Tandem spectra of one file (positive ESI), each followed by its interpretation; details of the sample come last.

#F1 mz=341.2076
50-100%: m/z 114.0551 [C5H8NO2+]; 196.1335 [C11H18NO2+]; 323.1973 [C17H27N2O4+ loss of H2O]
5-20%: m/z 83.0858 [C6H11+]; 86.0602 [C4H8NO+]; 98.0602 [C5H8NO+]; 126.0552 [C6H8NO2+]; 175.1115 [C12H15O+]; 203.1069; 213.1602 [C11H21N2O2+]; 217.1234 [C14H17O2+]; 231.1381 [C15H19O2+]; 259.1331 [C16H19O3+ loss of CH10N2O2]; 277.1434 [C16H21O4+ loss of CH8N2O]; 287.1286; 295.2023 [C16H27N2O3+ loss of CH2O2]; 305.1386; 306.1388; 323.1132; 323.1504; 324.1514; 341.2114 [C17H29N2O5+ precursor]
Interpretation: The ion is C17H29N2O5+. (p = 1.00). Eluted at 322 s.

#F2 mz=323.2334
50-100%: m/z 305.2227 [C18H29N2O2+ loss of H2O]; 323.2333 [C18H31N2O3+ precursor]
20-50%: m/z 98.0966 [C6H12N+]; 161.1327 [C12H17+]; 178.1593 [C12H20N+]; 196.1699 [C12H22NO+]
5-20%: m/z 81.0701 [C6H9+]; 93.0700 [C7H9+]; 95.0857 [C7H11+]; 105.0701 [C8H9+]; 119.0857 [C9H11+]; 133.1013 [C10H13+]; 135.1170 [C10H15+]; 179.1432 [C12H19O+]; 259.1335; 305.1393
0-5%: m/z 79.0545 [C6H7+]; 91.0543 [C7H7+]; 107.0857 [C8H11+]; 110.0966 [C7H12N+]; 167.1433 [C11H19O+]; 231.1384 [C15H19O2+ loss of C3H12N2O]
Interpretation: The ion is C18H31N2O3+. (p = 0.99). Eluted at 325 s.

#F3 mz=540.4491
50-100%: m/z 540.4490 [C29H58N5O4+ precursor]
20-50%: m/z 100.1122 [C6H14N+]
5-20%: m/z 170.1541 [C10H20NO+]; 198.1491 [C11H20NO2+]; 209.1652 [C12H21N2O+]; 210.1492 [C12H20NO2+]; 314.2809 [C17H36N3O2+]; 343.3072 [C18H39N4O2+]
0-5%: m/z 88.1123 [C5H14N+]; 89.0600; 103.0391 [C4H7O3+]; 128.0706 [C6H10NO2+]; 133.0862; 182.1543 [C11H20NO+]; 226.1915 [C12H24N3O+]; 227.1760 [C12H23N2O2+]; 297.2538 [C17H33N2O2+]; 326.2818; 336.2301; 435.3318; 453.3436 [C24H45N4O4+ loss of C5H13N]; 522.4381 [C29H56N5O3+ loss of H2O]
Interpretation: Likely formula C29H57N5O4 ([M+H]+, ion C29H58N5O4+). (p = 0.95). Eluted at 330 s.

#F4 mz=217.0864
50-100%: m/z 171.0807 [C12H11O+ loss of CH2O2]; 189.0912 [C12H13O2+ loss of CO]
20-50%: m/z 217.0858 [C13H13O3+ precursor]
5-20%: m/z 161.0600 [C10H9O2+ loss of C3H4O]; 161.0964 [C11H13O+ loss of C2O2]; 199.0756 [C13H11O2+ loss of H2O]
0-5%: m/z 147.0805 [C10H11O+ loss of C3H2O2]; 160.0521
Interpretation: The ion is C13H13O3+. (p = 1.00). Eluted at 336 s.

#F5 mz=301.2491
50-100%: m/z 170.1541 [C10H20NO+]; 198.1490 [C11H20NO2+]; 214.1440 [C11H20NO3+ loss of C5H13N]; 301.2491 [C16H33N2O3+ precursor]
20-50%: m/z 86.0966 [C5H12N+]; 196.1334
5-20%: m/z 88.1123 [C5H14N+]; 111.0441 [C6H7O2+]; 128.0707 [C6H10NO2+]; 168.1384 [C10H18NO+]; 186.1491 [C10H20NO2+]; 268.9783; 285.0101
0-5%: m/z 87.0806 [C5H11O+]; 104.1071 [C5H14NO+]; 283.2380 [C16H31N2O2+ loss of H2O]
Interpretation: Likely formula C16H32N2O3 ([M+H]+, ion C16H33N2O3+). Class: Fatty Acyls. (p = 0.99). Eluted at 338 s.
Structure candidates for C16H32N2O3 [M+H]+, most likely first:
- CCCCCNC(=O)CCCCC(=O)NCCCCCO (in silico) 0.18
- not listed 0.82

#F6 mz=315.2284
50-100%: m/z 100.0758 [C5H10NO+]; 170.1541 [C10H20NO+]; 198.1490 [C11H20NO2+]
20-50%: m/z 315.2285 [C16H31N2O4+ precursor]
5-20%: m/z 88.1123 [C5H14N+]; 228.1234 [C11H18NO4+ loss of C5H13N]
0-5%: m/z 101.0598 [C5H9O2+]; 192.1020
Interpretation: Likely formula C16H30N2O4 ([M+H]+, ion C16H31N2O4+). (p = 0.98). Eluted at 339 s.
Structure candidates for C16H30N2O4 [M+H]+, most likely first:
- CCCCCNC(=O)CCCCC(=O)NCCCCC(=O)O (in silico) 0.11
- not listed 0.89

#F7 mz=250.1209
50-100%: m/z 204.1151 [C10H19ClNO+ loss of CH2O2]; 232.1100 [C11H19ClNO2+ loss of H2O]
5-20%: m/z 105.0466 [C5H10Cl+]; 122.0731 [C5H13ClN+]
0-5%: m/z 250.1201 [C11H21ClNO3+ precursor]
Interpretation: Likely formula C11H20ClNO3 ([M+H]+, ion C11H21ClNO3+). Class: Fatty Acyls. (p = 0.97). Eluted at 340 s.
Structure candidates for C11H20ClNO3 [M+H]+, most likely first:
- O=C(O)CCCCC(=O)NCCCCCCl (in silico) 0.21
- not listed 0.79

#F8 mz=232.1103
50-100%: m/z 204.1154 [C10H19ClNO+ loss of CO]
20-50%: m/z 232.1104 [C11H19ClNO2+ precursor]
5-20%: m/z 97.0650 [C6H9O+]; 99.0443 [C5H7O2+]; 105.0468 [C5H10Cl+]; 113.0599 [C6H9O2+]; 122.0731 [C5H13ClN+]; 123.0806; 151.1120 [C10H15O+ loss of CH4ClNO]; 169.1230 [C10H17O2+ loss of CH2ClN]; 179.1069; 186.0900; 197.1180; 215.1286
0-5%: m/z 85.0650 [C5H9O+]; 186.1049 [C10H17ClN+ loss of CH2O2]
Interpretation: The ion is C11H19ClNO2+. This ion alone may not settle the call. (p = 0.90). Eluted at 342 s.

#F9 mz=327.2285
50-100%: m/z 198.1492 [C11H20NO2+]
20-50%: m/z 170.1542 [C10H20NO+]; 240.1236 [C12H18NO4+ loss of C5H13N]; 327.2290 [C17H31N2O4+ precursor]
5-20%: m/z 88.1123 [C5H14N+]; 95.0494 [C6H7O+]; 112.0759 [C6H10NO+]; 222.1128
0-5%: m/z 85.0651 [C5H9O+]; 130.0865 [C6H12NO2+]; 194.1179 [C11H16NO2+]
Interpretation: The ion is C17H31N2O4+. (p = 0.99). Eluted at 348 s.

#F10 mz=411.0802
50-100%: m/z 139.0311; 175.0079; 245.0852
20-50%: m/z 89.0421 [C4H9S+]; 137.0600; 327.0558 [C13H5F2N8O+ loss of CH8O2S]; 411.0795 [C14H13F2N8O3S+ precursor]
5-20%: m/z 99.0442 [C5H7O2+]; 101.0599 [C5H9O2+]; 108.9607; 109.0650 [C7H9O+]; 111.0443; 129.0548 [C6H9O3+]; 134.9763; 151.0757; 179.0707; 185.0632; 227.0749 [C9H9F2N4O+]; 242.9978; 281.0501 [C11H10FN4O2S+]; 309.0454; 393.0713
Interpretation: Best formula C14H12F2N8O3S as [M+H]+; not identified further. Eluted at 350 s.

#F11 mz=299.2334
50-100%: m/z 198.1492 [C11H20NO2+]
20-50%: m/z 84.0810 [C5H10N+]; 85.0651 [C5H9O+]; 170.1542 [C10H20NO+]
5-20%: m/z 88.1123 [C5H14N+]; 184.1335 [C10H18NO2+]; 212.1285 [C11H18NO3+ loss of C5H13N]; 299.2332 [C16H31N2O3+ precursor]
Interpretation: Likely formula C16H30N2O3 ([M+H]+, ion C16H31N2O3+). (p = 0.92). Eluted at 351 s.

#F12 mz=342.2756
50-100%: m/z 128.1071 [C7H14NO+]; 170.1541 [C10H20NO+]; 198.1490 [C11H20NO2+]; 342.2761 [C18H36N3O3+ precursor]
20-50%: m/z 83.0857 [C6H11+]; 255.1706 [C13H23N2O3+ loss of C5H13N]
5-20%: m/z 88.1122 [C5H14N+]; 100.1122 [C6H14N+]; 145.1337 [C7H17N2O+]; 227.1757 [C12H23N2O2+]; 314.2805 [C17H36N3O2+ loss of CO]; 324.2648 [C18H34N3O2+ loss of H2O]
0-5%: m/z 307.1543
Interpretation: Likely formula C18H35N3O3 ([M+H]+, ion C18H36N3O3+). (p = 0.90). Eluted at 360 s.

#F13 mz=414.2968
50-100%: m/z 170.1540 [C10H20NO+]; 182.1177 [C10H16NO2+]; 198.1489 [C11H20NO2+]; 396.2860 [C21H38N3O4+ loss of H2O]
20-50%: m/z 100.0393 [C4H6NO2+]; 309.1811; 414.2975 [C21H40N3O5+ precursor]
5-20%: m/z 83.0857 [C6H11+]; 88.1122 [C5H14N+]; 100.1121 [C6H14N+]; 182.1528; 199.1441 [C10H19N2O2+]; 200.1281 [C10H18NO3+]; 210.1490 [C12H20NO2+]; 217.1548 [C10H21N2O3+]; 308.1970; 314.2803 [C17H36N3O2+]; 327.1917 [C16H27N2O5+ loss of C5H13N]
0-5%: m/z 85.0649 [C5H9O+]
Interpretation: Likely formula C21H39N3O5 ([M+H]+, ion C21H40N3O5+). Class: Fatty Acyls. (p = 0.99). Eluted at 363 s.

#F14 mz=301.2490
50-100%: m/z 196.1335; 198.1490 [C11H20NO2+]
20-50%: m/z 170.1542 [C10H20NO+]; 283.2386 [C16H31N2O2+ loss of H2O]
5-20%: m/z 86.0966 [C5H12N+]; 88.1122 [C5H14N+]; 97.0649 [C6H9O+]; 107.0858 [C8H11+]; 111.0442 [C6H7O2+]; 119.0856 [C9H11+]; 123.0805; 128.0707 [C6H10NO2+]; 145.1012 [C11H13+]; 157.1013 [C12H13+]; 159.1175 [C12H15+]; 168.1385 [C10H18NO+]; 173.0963; 213.1282; 214.1444 [C11H20NO3+ loss of C5H13N]; 255.1380; 266.1476; 283.1697
Interpretation: Likely formula C16H32N2O3 ([M+H]+, ion C16H33N2O3+). (p = 0.93). Eluted at 363 s.

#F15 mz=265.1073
50-100%: m/z 135.0805 [C9H11O+]; 187.0755 [C12H11O2+ loss of C2H6O3]; 247.0967 [C14H15O4+ loss of H2O]
20-50%: m/z 121.0286 [C7H5O2+]; 159.0806 [C11H11O+]; 165.0911 [C10H13O2+]; 181.0977; 188.0833 [C12H12O2+•]; 215.0704 [C13H11O3+ loss of CH6O2]; 219.1023 [C13H15O3+ loss of CH2O2]; 233.0807 [C13H13O4+ loss of CH4O]; 247.1334
5-20%: m/z 111.0442 [C6H7O2+]; 149.0963 [C10H13O+]; 159.1170 [C12H15+]; 161.0962 [C11H13O+]; 163.0753 [C10H11O2+]; 191.1065 [C12H15O2+ loss of C2H2O3]; 201.1277; 205.1225; 219.1376; 265.1057 [C14H17O5+ precursor]
Interpretation: The ion is C14H17O5+. (p = 1.00). Eluted at 368 s.

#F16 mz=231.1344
50-100%: m/z 121.1012 [C9H13+]; 128.0468; 167.1068
20-50%: m/z 110.0363 [C6H6O2+•]; 111.0441 [C6H7O2+]; 122.0732 [C8H10O+•]; 123.1168 [C9H15+]; 149.0962; 214.1074 [C10H16NO4+ loss of NH3]
5-20%: m/z 81.0701 [C6H9+]; 82.0415; 82.0654 [C5H8N+]; 83.0493 [C5H7O+]; 121.0650 [C8H9O+]; 127.0391 [C6H7O3+]; 129.0546 [C6H9O3+]; 139.1118 [C9H15O+ loss of CH4N2O3]; 165.0912; 166.0990; 183.1016; 196.0967 [C10H14NO3+ loss of H2O + NH3]
0-5%: m/z 107.0855 [C8H11+]
Interpretation: Likely formula C10H15NO4 ([M+NH4]+, ion C10H19N2O4+). (p = 0.95). Eluted at 381 s.

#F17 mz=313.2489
50-100%: m/z 198.1490 [C11H20NO2+]
20-50%: m/z 170.1541 [C10H20NO+]; 226.1440 [C12H20NO3+ loss of C5H13N]
5-20%: m/z 81.0701 [C6H9+]; 88.1122 [C5H14N+]; 98.0965 [C6H12N+]; 116.1071 [C6H14NO+]; 313.2490 [C17H33N2O3+ precursor]
0-5%: m/z 99.0805 [C6H11O+]; 295.2383 [C17H31N2O2+ loss of H2O]
Interpretation: Likely formula C17H32N2O3 ([M+H]+, ion C17H33N2O3+). (p = 0.86). Eluted at 383 s.
Structure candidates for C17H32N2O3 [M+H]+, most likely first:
- CCCCCNC(=O)CCCCC(=O)NCCCCCC=O (in silico) 0.11
- not listed 0.89

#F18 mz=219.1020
50-100%: m/z 173.0963 [C12H13O+ loss of CH2O2]; 201.0910 [C13H13O2+ loss of H2O]
20-50%: m/z 107.0492 [C7H7O+]; 133.0648 [C9H9O+ loss of C4H6O2]; 177.0547 [C10H9O3+ loss of C3H6]; 219.1011 [C13H15O3+ precursor]
5-20%: m/z 131.0492 [C9H7O+ loss of C4H8O2]; 135.0805 [C9H11O+ loss of C4H4O2]; 145.0648 [C10H9O+ loss of C3H6O2]; 145.1012 [C11H13+ loss of C2H2O3]; 149.0599 [C9H9O2+ loss of C4H6O]; 155.0856 [C12H11+ loss of CH2O2 + H2O]; 158.0728; 159.0443 [C10H7O2+ loss of C3H8O]; 159.0806 [C11H11O+ loss of C2H4O2]; 160.0521 [C10H8O2+•]; 173.0606 [C11H9O2+ loss of C2H6O]; 183.0803 [C13H11O+ loss of 2 H2O]
0-5%: m/z 121.0650 [C8H9O+ loss of C5H6O2]; 125.0597 [C7H9O2+ loss of C6H6O]; 147.0804 [C10H11O+ loss of C3H4O2]; 191.1068 [C12H15O2+ loss of CO]
Interpretation: The ion is C13H15O3+. (p = 1.00). Eluted at 383 s.

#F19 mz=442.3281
50-100%: m/z 170.1540 [C10H20NO+]; 198.1490 [C11H20NO2+]; 210.1490 [C12H20NO2+]; 442.3286 [C23H44N3O5+ precursor]
20-50%: m/z 100.1123 [C6H14N+]; 182.1543 [C11H20NO+]; 228.1599 [C12H22NO3+]; 245.1863 [C12H25N2O3+]; 337.2125; 424.3172 [C23H42N3O4+ loss of H2O]
5-20%: m/z 88.1122 [C5H14N+]; 111.0443 [C6H7O2+]; 128.0706 [C6H10NO2+]; 209.1646 [C12H21N2O+]; 297.2538 [C17H33N2O2+]; 343.1538; 355.2235 [C18H31N2O5+ loss of C5H13N]; 361.1617; 389.1540; 389.2005; 401.1551; 407.1658
Interpretation: Likely formula C23H43N3O5 ([M+H]+, ion C23H44N3O5+). (p = 0.96). Eluted at 385 s.

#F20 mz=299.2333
50-100%: m/z 198.1489 [C11H20NO2+]
20-50%: m/z 170.1540 [C10H20NO+]; 215.1756 [C11H23N2O2+ loss of C5H8O]
5-20%: m/z 85.0649 [C5H9O+]
0-5%: m/z 128.0707 [C6H10NO2+]
Interpretation: Likely formula C16H30N2O3 ([M+H]+, ion C16H31N2O3+). (p = 0.92). Eluted at 385 s.

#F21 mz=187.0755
50-100%: m/z 159.0443 [C10H7O2+ loss of C2H4]; 187.0755 [C12H11O2+ precursor]
5-20%: m/z 81.0702; 95.0854; 109.0650; 115.0544 [C9H7+ loss of C3H4O2]; 123.1171; 131.0856 [C10H11+ loss of C2O2]; 145.1013; 159.0806 [C11H11O+ loss of CO]; 159.1169; 177.0546
0-5%: m/z 77.0058; 91.0542 [C7H7+ loss of C5H4O2]; 93.0700; 107.0856; 109.1014; 123.0805; 127.0754; 128.0620; 131.0494 [C9H7O+ loss of C3H4O]; 137.1322
Interpretation: The ion is C12H11O2+. (p = 1.00). Eluted at 386 s.

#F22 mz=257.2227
50-100%: m/z 121.0285; 170.1178 [C9H16NO2+ loss of C5H13N]; 170.1541 [C10H20NO+ loss of C4H9NO]; 198.1490 [C11H20NO2+ loss of C3H9N]
20-50%: m/z 142.1228 [C8H16NO+]; 257.2245 [C14H29N2O2+ precursor]
5-20%: m/z 85.0650 [C5H9O+]; 88.1123 [C5H14N+]; 111.0442 [C6H7O2+]; 123.0803; 133.1013 [C10H13+]; 137.0961 [C9H13O+]; 159.0804; 161.0961; 187.0752; 189.0910; 193.1224; 229.0865; 239.2123 [C14H27N2O+ loss of H2O]
0-5%: m/z 107.0855 [C8H11+]; 179.1069; 197.1652 [C11H21N2O+ loss of C3H8O]
Interpretation: Likely formula C14H28N2O2 ([M+H]+, ion C14H29N2O2+). (p = 0.93). Eluted at 388 s.

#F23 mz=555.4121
50-100%: m/z 114.0915 [C6H12NO+]; 170.1540 [C10H20NO+]; 198.1491 [C11H20NO2+]; 210.1491 [C12H20NO2+]; 555.4144 [C29H55N4O6+ precursor]
20-50%: m/z 209.1650 [C12H21N2O+]; 314.2817; 358.2701 [C18H36N3O4+]; 424.3163 [C23H42N3O4+]
5-20%: m/z 88.1121 [C5H14N+]; 95.0494 [C6H7O+]; 100.1122 [C6H14N+]; 123.0807; 128.0703 [C6H10NO2+]; 182.1539 [C11H20NO+]; 228.1594 [C12H22NO3+]; 297.2530; 336.2283 [C18H30N3O3+]; 337.2116 [C18H29N2O4+]; 341.2442 [C18H33N2O4+]; 468.3098; 537.3987
Interpretation: Likely formula C29H54N4O6 ([M+H]+, ion C29H55N4O6+). Class: Fatty Acyls. (p = 0.97). Eluted at 396 s.

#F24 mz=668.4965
50-100%: m/z 210.1492 [C12H20NO2+]; 668.4966 [C35H66N5O7+ precursor]
20-50%: m/z 100.1118 [C6H14N+]; 170.1539 [C10H20NO+]; 198.1489 [C11H20NO2+]; 209.1644 [C12H21N2O+]
5-20%: m/z 123.0809; 128.0713 [C6H10NO2+]; 182.1538 [C11H20NO+]; 227.1753 [C12H23N2O2+]; 228.1600 [C12H22NO3+]; 297.2542 [C17H33N2O2+]; 314.2796 [C17H36N3O2+]; 336.2277 [C18H30N3O3+]; 337.2123 [C18H29N2O4+]; 356.3994 [C22H50N3+]; 399.0189; 424.3160; 436.3171 [C24H42N3O4+]; 453.3445 [C24H45N4O4+]; 471.3549 [C24H47N4O5+]; 650.4871 [C35H64N5O6+ loss of H2O]
Interpretation: Likely formula C35H65N5O7 ([M+H]+, ion C35H66N5O7+). Class: Fatty Acyls. (p = 0.95). Eluted at 403 s.

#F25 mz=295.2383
50-100%: m/z 168.1748 [C11H22N+]; 295.2383 [C17H31N2O2+ precursor]
20-50%: m/z 100.1121 [C6H14N+]
5-20%: m/z 121.1013 [C9H13+]; 227.1756 [C12H23N2O2+ loss of C5H8]; 231.1375; 237.1100; 277.1431
0-5%: m/z 107.0856 [C8H11+]; 109.0648 [C7H9O+]
Interpretation: The ion is C17H31N2O2+. (p = 0.97). Eluted at 407 s.

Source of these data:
Source given for the study: environmental samples
MS platform: Q Exactive
Preparation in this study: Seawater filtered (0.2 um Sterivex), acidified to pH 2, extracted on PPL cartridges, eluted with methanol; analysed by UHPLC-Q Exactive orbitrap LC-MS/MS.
This injection: setting: dark incubation experiment; extract: PPL solid-phase extraction, methanol eluate; material: seawater dissolved organic matter extract
Data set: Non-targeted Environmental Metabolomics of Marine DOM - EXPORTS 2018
